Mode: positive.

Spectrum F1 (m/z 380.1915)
165.091   1000 C10H13O2+ / 183.102   720 C10H15O3+ / 201.112   630 C10H17O4+ / 109.101   603 C8H13+ / 95.086   433 C7H11+ / 137.096   404 C9H13O+ /
155.106   389 C9H15O2+ / 67.054   163 C5H7+ / 85.028   148 C4H5O2+ / 93.070   80 C7H9+ / 147.081   66 / 96.958   60
ID: Likely formula C16H26O9 ([M+NH4]+, ion C16H30NO9+). Eluted at 4.3 min.

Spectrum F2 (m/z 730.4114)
70.065   1000 C4H8N+ / 169.133   221 C9H17N2O+ / 217.133   158 C13H17N2O+ / 86.096   157 C5H12N+ / 197.128   155 C10H17N2O2+ / 415.254   116 C19H35N4O6+ /
72.081   97 C4H10N+ / 625.367   94 / 730.408   83 C36H56N7O9+ precursor / 245.127   76 C14H17N2O2+ / 120.081   65 C8H10N+ / 141.102   58 C7H13N2O+ /
512.287   54 / 84.081   48 C5H10N+
ID: Likely formula C36H55N7O9 ([M+H]+, ion C36H56N7O9+). Class: Polypeptides. Eluted at 4.4 min.

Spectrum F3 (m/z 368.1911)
157.122   1000 C9H17O2+ / 69.070   811 C5H9+ / 139.112   535 C9H15O+ / 111.117   457 C8H15+ / 175.132   198 C9H19O3+ / 141.018   161 C6H5O4+ /
261.022   111 / 121.101   87 C9H13+ / 95.013   75 C5H3O2+ / 55.054   63 C4H7+ / 315.146   54 / 237.981   50 /
153.000   50 / 269.952   43
ID: Likely formula C15H26O9 ([M+NH4]+, ion C15H30NO9+). Eluted at 4.3 min.

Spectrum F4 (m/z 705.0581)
70.065   1000 C4H8N+ / 86.096   716 C5H12N+ / 84.081   573 C5H10N+ / 129.102   385 C6H13N2O+ / 84.044   352 C4H6NO+ / 72.081   228 C4H10N+ /
110.071   200 C5H8N3+ / 56.050   110 C3H6N+ / 104.052   108 C4H10NS+ / 394.707   99 / 74.060   95 C3H8NO+ / 102.055   94 C4H8NO2+ /
693.041   90 / 55.054   89 C4H7+
ID: Formula C19H21FN6O20S ([M+H]+), rings plus double bonds: 12. No structure assigned. Eluted at 4.6 min.

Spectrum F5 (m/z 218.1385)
76.039   1000 C2H6NO2+ / 55.054   559 C4H7+ / 97.101   406 C7H13+ / 125.096   324 C8H13O+ / 200.128   183 C10H18NO3+ / 83.085   113 C6H11+ /
67.054   68 C5H7+ / 107.085   66 C8H11+ / 69.070   64 C5H9+ / 81.070   64 C6H9+ / 55.018   49 C3H3O+ / 79.054   46 C6H7+
ID: The ion is C10H20NO4+. Class: Carboxylic acids and derivatives. Eluted at 4.5 min.

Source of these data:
Sample origin: Mus musculus
Instrument: Q Exactive
This injection: material: kidney; genotype: Baat knockout; extract: 70% methanol
Study: BAAT knockout mouse metabolome
Tags: Mouse, bile acid, BAAT
Repository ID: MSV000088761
